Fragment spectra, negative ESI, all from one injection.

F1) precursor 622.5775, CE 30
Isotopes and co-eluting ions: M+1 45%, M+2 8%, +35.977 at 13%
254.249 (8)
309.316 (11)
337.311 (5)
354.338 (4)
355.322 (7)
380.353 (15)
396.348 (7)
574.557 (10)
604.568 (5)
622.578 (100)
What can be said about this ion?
Ion formula C39H76NO4-; adduct and structure open. Observed at 1031 s.
Annotated peaks: 622.578 C39H76NO4- (precursor); 604.568 C39H74NO3- (H2O lost); 574.557 C38H72NO2- (CH4O2 lost); 396.348 C24H46NO3-; 380.353 C24H46NO2-; 355.322 C22H43O3-; 354.338 C22H44NO2-; 337.311 C22H41O2-; 309.316 C21H41O-; 254.249 C16H32NO-

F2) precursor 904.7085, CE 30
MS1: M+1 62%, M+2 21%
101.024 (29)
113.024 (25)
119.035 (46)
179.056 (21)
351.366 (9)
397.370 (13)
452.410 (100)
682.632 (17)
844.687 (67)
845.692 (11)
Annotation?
Likely formula C48H95NO10 ([M+CH3COO]-, ion C50H98NO12-). Observed at 1050 s.
Annotated peaks: 844.687 C48H94NO10- (C2H4O2 lost); 452.410 C28H54NO3-; 397.370 C25H49O3-; 179.056 C6H11O6-; 119.035 C4H7O4-; 113.024 C5H5O3-; 101.024 C4H5O3-

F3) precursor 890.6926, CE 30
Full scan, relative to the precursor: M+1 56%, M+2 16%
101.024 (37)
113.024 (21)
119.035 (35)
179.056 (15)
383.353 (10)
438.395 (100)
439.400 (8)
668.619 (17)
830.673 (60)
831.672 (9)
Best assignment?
Likely formula C47H93NO10 ([M+CH3COO]-, ion C49H96NO12-). Observed at 1015 s.
Annotated peaks: 830.673 C47H92NO10- (C2H4O2 lost); 668.619 C41H82NO5-; 438.395 C27H52NO3-; 383.353 C24H47O3-; 179.056 C6H11O6-; 119.035 C4H7O4-; 113.024 C5H5O3-; 101.024 C4H5O3-

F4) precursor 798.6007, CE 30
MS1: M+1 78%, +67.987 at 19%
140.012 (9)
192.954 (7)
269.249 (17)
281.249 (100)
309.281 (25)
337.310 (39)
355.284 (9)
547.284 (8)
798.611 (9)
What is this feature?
[M-H]- of PE 40:2, C45H86NO8P (rule-based lipid annotation). Observed at 1026 s.
Annotated peaks: 798.611 C45H85NO8P- (precursor); 355.284 C21H39O4-; 337.310 C22H41O2-; 281.249 C18H33O2-; 269.249 C17H33O2-; 192.954 C4H2O7P-; 140.012 C2H7NO4P-

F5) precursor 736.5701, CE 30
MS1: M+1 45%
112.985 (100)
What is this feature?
Ion formula C41H79NNaO8-; adduct and structure open. This ion alone may not settle the call. Observed at 1032 s.
Annotated peaks: 112.985 C2H2NaO4-

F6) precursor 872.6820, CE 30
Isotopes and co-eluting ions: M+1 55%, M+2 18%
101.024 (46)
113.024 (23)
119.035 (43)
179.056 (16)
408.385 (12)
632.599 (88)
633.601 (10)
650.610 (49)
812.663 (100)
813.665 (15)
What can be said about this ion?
Likely formula C47H91NO9 ([M+CH3COO]-, ion C49H94NO11-). Class: Sphingolipids. Observed at 1041 s.
Annotated peaks: 812.663 C47H90NO9- (C2H4O2 lost); 650.610 C41H80NO4-; 632.599 C41H78NO3-; 408.385 C26H50NO2-; 179.056 C6H11O6-; 119.035 C4H7O4-; 113.024 C5H5O3-; 101.024 C4H5O3-

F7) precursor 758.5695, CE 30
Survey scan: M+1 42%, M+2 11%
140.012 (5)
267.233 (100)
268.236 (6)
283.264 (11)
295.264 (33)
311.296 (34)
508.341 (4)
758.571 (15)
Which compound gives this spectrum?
PE 17:1_20:0, C42H82NO8P, [M-H]-; phosphatidylethanolamine by its class-specific fragments. Observed at 1009 s.
Annotated peaks: 758.571 C42H81NO8P- (precursor); 508.341 C25H51NO7P-; 311.296 C20H39O2-; 295.264 C19H35O2-; 283.264 C18H35O2-; 267.233 C17H31O2-; 140.012 C2H7NO4P-

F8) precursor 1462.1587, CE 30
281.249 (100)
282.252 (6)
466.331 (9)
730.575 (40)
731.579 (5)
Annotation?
Ion formula C82H163N2O14P2-; adduct and structure open. Class: Glycerophospholipids. This ion alone may not settle the call. Observed at 1007 s.
Annotated peaks: 466.331 C23H49NO6P-; 281.249 C18H33O2-

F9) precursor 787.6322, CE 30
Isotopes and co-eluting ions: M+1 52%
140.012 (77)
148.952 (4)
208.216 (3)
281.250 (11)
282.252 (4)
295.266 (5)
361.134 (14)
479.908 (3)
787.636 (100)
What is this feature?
Unassigned. Observed at 1057 s.

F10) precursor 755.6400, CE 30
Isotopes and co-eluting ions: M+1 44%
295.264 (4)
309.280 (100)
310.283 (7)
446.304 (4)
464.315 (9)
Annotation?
Formula only (level 4): ion C45H87O8-; adduct uncertain. Observed at 1060 s.
Annotated peaks: 309.280 C20H37O2-; 295.264 C19H35O2-

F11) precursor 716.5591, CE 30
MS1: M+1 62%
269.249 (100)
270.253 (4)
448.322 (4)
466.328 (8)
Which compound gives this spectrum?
Lipid PE O-35:1 (C40H80NO7P, [M-H]-); chains and positions are not fixed. Observed at 1028 s.
Annotated peaks: 269.249 C17H33O2-

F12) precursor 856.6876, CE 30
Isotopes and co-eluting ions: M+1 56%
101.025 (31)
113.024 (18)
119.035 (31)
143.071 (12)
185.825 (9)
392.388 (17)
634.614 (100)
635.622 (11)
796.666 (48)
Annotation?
Likely formula C47H91NO8 ([M+CH3COO]-, ion C49H94NO10-). Class: Sphingolipids. Observed at 1062 s.
Annotated peaks: 796.666 C47H90NO8- (C2H4O2 lost); 634.614 C41H80NO3-; 143.071 C7H11O3-; 119.035 C4H7O4-; 113.024 C5H5O3-; 101.025 C4H5O3-

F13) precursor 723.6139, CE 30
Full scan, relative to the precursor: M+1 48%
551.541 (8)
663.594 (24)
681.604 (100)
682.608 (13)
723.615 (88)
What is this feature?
Ion formula C44H83O7-; adduct and structure open. Observed at 1037 s.
Annotated peaks: 723.615 C44H83O7- (precursor); 681.604 C42H81O6- (C2H2O lost); 663.594 C42H79O5- (C2H4O2 lost); 551.541 C36H71O3-

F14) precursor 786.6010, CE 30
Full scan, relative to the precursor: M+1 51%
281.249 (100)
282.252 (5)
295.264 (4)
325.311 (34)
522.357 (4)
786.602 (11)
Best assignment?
Lipid: PE 18:1_21:0 (C44H86NO8P, [M-H]-). Observed at 1060 s.
Annotated peaks: 786.602 C44H85NO8P- (precursor); 522.357 C26H53NO7P-; 325.311 C21H41O2-; 295.264 C19H35O2-; 281.249 C18H33O2-

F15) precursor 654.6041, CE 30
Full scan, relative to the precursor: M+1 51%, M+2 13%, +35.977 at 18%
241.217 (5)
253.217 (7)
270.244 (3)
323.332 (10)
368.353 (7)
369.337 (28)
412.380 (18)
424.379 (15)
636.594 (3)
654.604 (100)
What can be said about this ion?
Ion formula C40H80NO5-; adduct and structure open. Class: Sphingolipids. Observed at 1038 s.
Annotated peaks: 654.604 C40H80NO5- (precursor); 636.594 C40H78NO4- (H2O lost); 424.379 C26H50NO3-; 412.380 C25H50NO3-; 369.337 C23H45O3-; 368.353 C23H46NO2-; 323.332 C22H43O-; 270.244 C16H32NO2-; 253.217 C16H29O2-; 241.217 C15H29O2-

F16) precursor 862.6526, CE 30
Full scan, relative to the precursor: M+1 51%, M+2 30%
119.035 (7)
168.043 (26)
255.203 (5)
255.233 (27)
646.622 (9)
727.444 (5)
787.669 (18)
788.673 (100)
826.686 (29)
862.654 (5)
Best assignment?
Lipid HexCer 42:1;O3 (C48H93NO9, [M+Cl]-); chains and positions are not fixed. This ion alone may not settle the call. Observed at 1063 s.
Annotated peaks: 862.654 C48H93ClNO9- (precursor); 255.233 C16H31O2-; 168.043 C5H11ClNO3-; 119.035 C4H7O4-

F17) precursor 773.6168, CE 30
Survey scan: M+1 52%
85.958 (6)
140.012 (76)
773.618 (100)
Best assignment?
Likely formula C43H87N2O7P ([M-H]-, ion C43H86N2O7P-). Class: Organic phosphoric acids and derivatives. Observed at 1022 s.
Annotated peaks: 773.618 C43H86N2O7P- (precursor); 140.012 C2H7NO4P-

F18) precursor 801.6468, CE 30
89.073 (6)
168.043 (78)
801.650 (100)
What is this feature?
No annotation. Observed at 1013 s.

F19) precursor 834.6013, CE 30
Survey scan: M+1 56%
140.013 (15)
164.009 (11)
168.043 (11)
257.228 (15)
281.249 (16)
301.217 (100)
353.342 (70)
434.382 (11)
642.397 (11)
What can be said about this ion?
Level 3: PE 20:5_23:0 | C48H86NO8P | [M-H]-. Double-bond positions are not determined. Observed at 1028 s.
Annotated peaks: 353.342 C23H45O2-; 301.217 C20H29O2-; 281.249 C18H33O2-; 257.228 C19H29-; 168.043 C4H11NO4P-; 140.013 C2H7NO4P-

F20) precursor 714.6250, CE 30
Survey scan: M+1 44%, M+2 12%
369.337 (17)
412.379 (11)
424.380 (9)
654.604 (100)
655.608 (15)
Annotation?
Likely formula C40H81NO5 ([M+CH3COO]-, ion C42H84NO7-). Observed at 1038 s.
Annotated peaks: 654.604 C40H80NO5- (C2H4O2 lost); 424.380 C26H50NO3-; 412.379 C25H50NO3-; 369.337 C23H45O3-

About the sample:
Species: Caenorhabditis elegans
MS platform: Thermo Orbitrap ID-X Tribrid
Study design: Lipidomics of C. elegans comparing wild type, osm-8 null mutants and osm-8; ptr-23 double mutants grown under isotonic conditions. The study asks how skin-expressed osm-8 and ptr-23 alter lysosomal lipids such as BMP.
Time: day 1 adult
Genotype: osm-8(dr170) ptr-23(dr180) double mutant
Medium: NGM plates with OP50, 51 mM NaCl
Material: whole worms (day 1 adults)
Method: negative mode lipidomics, C18
Project: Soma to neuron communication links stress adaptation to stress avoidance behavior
